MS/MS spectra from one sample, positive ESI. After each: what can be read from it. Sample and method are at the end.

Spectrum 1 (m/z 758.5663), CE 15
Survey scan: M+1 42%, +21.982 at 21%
* 125.0000|0.06 "C2H6O4P+"
* 184.0734|1.00 "C5H15NO4P+"
* 185.0771|0.05
* 758.5663|0.14 "C42H81NO8P+ (precursor)"
Annotation: [M+H]+ of PC 34:2, C42H80NO8P. Eluted at 3.0 min.

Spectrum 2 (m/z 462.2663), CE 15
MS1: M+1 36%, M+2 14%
* 105.0699|0.20 "C8H9+"
* 108.0115|0.10
* 119.0857|0.19 "C9H11+"
* 126.0220|0.87 "C2H8NO3S+"
* 131.0855|0.19 "C10H11+"
* 133.1013|0.18 "C10H13+"
* 142.0777|0.10
* 143.0854|0.23 "C11H11+"
* 145.1012|0.30 "C11H13+"
* 147.1168|0.12 "C11H15+"
* 157.1012|0.42 "C12H13+"
* 159.1167|0.31 "C12H15+"
* 169.1012|0.17
* 171.1167|0.25 "C13H15+"
* 173.1323|0.10 "C13H17+"
* 183.1167|0.28 "C14H15+"
* 185.1324|0.34 "C14H17+"
* 197.1321|0.12 "C15H17+"
* 199.1480|0.39 "C15H19+"
* 208.0637|0.26 "C7H14NO4S+"
* 209.1324|0.69 "C16H17+"
* 210.1362|0.12
* 211.1476|0.19 "C16H19+"
* 213.1636|0.26 "C16H21+"
* 223.1476|0.11 "C17H19+"
* 225.1634|0.15 "C17H21+"
* 227.1427|0.38 "C16H19O+"
* 227.1790|0.20 "C17H23+"
* 239.1789|0.10 "C18H23+"
* 241.1947|0.13 "C18H25+"
* 295.2414|0.14
* 319.2412|0.68 "C24H31+ (loss of C2H9NO4S)"
* 320.2447|0.15
* 337.2520|1.00 "C24H33O+ (loss of C2H7NO3S)"
* 338.2550|0.22
* 462.2655|0.93 "C26H40NO4S+ (precursor)"
Annotation: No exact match. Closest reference: Taurodeoxycholic acid, CC(CCC(=O)NCCS(=O)(=O)O)C1CCC2C3CCC4CC(O)CCC4(C)C3CC(O)C12C ([M+H-2H2O]+ 464.2829), shifted by -2.0157 (-H2). (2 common, 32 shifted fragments) That gives C26H40NO4S+. The scaffold is a hypothesis. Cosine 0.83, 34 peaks. Eluted at 2.9 min.

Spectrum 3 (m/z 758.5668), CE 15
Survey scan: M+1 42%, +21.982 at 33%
* 125.0002|0.06 "C2H6O4P+"
* 184.0735|1.00 "C5H15NO4P+"
* 185.0767|0.05
* 758.5652|0.12 "C42H81NO8P+ (precursor)"
Annotation: [M+H]+ of PC 34:2, C42H80NO8P. Eluted at 2.7 min.

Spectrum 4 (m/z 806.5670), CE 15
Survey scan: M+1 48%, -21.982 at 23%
* 125.0001|0.06 "C2H6O4P+"
* 184.0737|1.00 "C5H15NO4P+"
* 185.0766|0.05
* 806.5673|0.13 "C46H81NO8P+ (precursor)"
Annotation: C46H81NO8P+; most likely C46H80NO8P as [M+H]+. No structure assigned. Likely class: Glycerophospholipids. Eluted at 2.2 min.

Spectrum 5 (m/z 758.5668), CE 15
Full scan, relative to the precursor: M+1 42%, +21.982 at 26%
* 124.9999|0.07 "C2H6O4P+"
* 184.0736|1.00 "C5H15NO4P+"
* 185.0769|0.06
* 758.5662|0.12 "C42H81NO8P+ (precursor)"
Annotation: [M+H]+ of PC 34:2, C42H80NO8P. Eluted at 2.1 min.

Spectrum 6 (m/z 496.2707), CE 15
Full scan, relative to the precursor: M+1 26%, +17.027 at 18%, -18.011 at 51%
* 105.0699|0.16 "C8H9+"
* 108.0115|0.15 "C2H6NO2S+"
* 119.0857|0.13 "C9H11+"
* 126.0221|1.00 "C2H8NO3S+"
* 131.0855|0.14 "C10H11+"
* 133.1011|0.13 "C10H13+"
* 143.0854|0.15 "C11H11+"
* 145.1014|0.22 "C11H13+"
* 147.1170|0.15 "C11H15+"
* 157.1011|0.22 "C12H13+"
* 159.1167|0.30 "C12H15+"
* 161.1326|0.12 "C12H17+"
* 169.1016|0.13 "C13H13+"
* 171.1169|0.14 "C13H15+"
* 173.1330|0.12 "C13H17+"
* 183.1171|0.15 "C14H15+"
* 184.0735|0.30 "C9H12O4+•"
* 185.1323|0.14 "C14H17+"
* 197.1325|0.12 "C15H17+"
* 199.1476|0.19 "C15H19+"
* 209.1328|0.22 "C16H17+"
* 211.1482|0.15 "C16H19+"
* 213.1640|0.14 "C16H21+"
* 223.1480|0.12 "C17H19+"
* 227.1429|0.12 "C16H19O+"
* 235.1470|0.11 "C18H19+"
* 317.2258|0.23 "C24H29+ (loss of C2H13NO6S)"
* 319.2411|0.19 "C24H31+ (loss of C2H11NO6S)"
* 335.2361|0.51 "C24H31O+ (loss of C2H11NO5S)"
* 336.2392|0.12
* 337.2521|0.34 "C24H33O+ (loss of C2H9NO5S)"
* 353.2463|0.23 "C24H33O2+ (loss of C2H9NO4S)"
* 355.2623|0.21 "C24H35O2+ (loss of C2H7NO4S)"
* 460.2501|0.14 "C26H38NO4S+ (loss of 2 H2O)"
* 462.2653|0.23
* 480.2765|0.29
Annotation: Ion formula C26H42NO6S+; adduct and structure open. Likely class: Steroids and steroid derivatives. Eluted at 2.5 min.

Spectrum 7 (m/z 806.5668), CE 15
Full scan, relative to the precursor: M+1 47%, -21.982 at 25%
* 125.0000|0.06 "C2H6O4P+"
* 184.0737|1.00 "C5H15NO4P+"
* 185.0770|0.05
* 806.5679|0.16 "C46H81NO8P+ (precursor)"
Annotation: C46H81NO8P+; most likely C46H80NO8P as [M+H]+. No structure assigned. Likely class: Glycerophospholipids. Eluted at 2.4 min.

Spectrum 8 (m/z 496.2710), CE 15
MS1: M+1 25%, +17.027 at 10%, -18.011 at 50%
* 105.0700|0.18 "C8H9+"
* 108.0114|0.17 "C2H6NO2S+"
* 119.0861|0.16 "C9H11+"
* 126.0223|1.00 "C2H8NO3S+"
* 131.0855|0.15 "C10H11+"
* 133.1015|0.16 "C10H13+"
* 143.0857|0.15 "C11H11+"
* 145.1011|0.22 "C11H13+"
* 147.1169|0.15 "C11H15+"
* 157.1015|0.24 "C12H13+"
* 159.1169|0.31 "C12H15+"
* 169.1013|0.13 "C13H13+"
* 171.1174|0.14 "C13H15+"
* 173.1323|0.13 "C13H17+"
* 175.1117|0.13 "C12H15O+"
* 183.1170|0.16 "C14H15+"
* 184.0732|0.46 "C9H12O4+•"
* 185.1324|0.16 "C14H17+"
* 197.1321|0.13 "C15H17+"
* 199.1482|0.21 "C15H19+"
* 209.1326|0.22 "C16H17+"
* 211.1480|0.14 "C16H19+"
* 213.1637|0.16 "C16H21+"
* 223.1480|0.13 "C17H19+"
* 227.1435|0.17 "C16H19O+"
* 317.2258|0.22 "C24H29+ (loss of C2H13NO6S)"
* 319.2415|0.23 "C24H31+ (loss of C2H11NO6S)"
* 335.2365|0.49 "C24H31O+ (loss of C2H11NO5S)"
* 336.2402|0.14
* 337.2518|0.35 "C24H33O+ (loss of C2H9NO5S)"
* 353.2473|0.29 "C24H33O2+ (loss of C2H9NO4S)"
* 355.2621|0.17 "C24H35O2+ (loss of C2H7NO4S)"
* 460.2515|0.15 "C26H38NO4S+ (loss of 2 H2O)"
* 462.2656|0.38
* 478.2601|0.12 "C26H40NO5S+ (loss of H2O)"
* 480.2757|0.16
Annotation: The ion is best explained as C26H42NO6S+. Eluted at 2.8 min.

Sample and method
Mass spectrometer: Waters SYNAPT G2-S
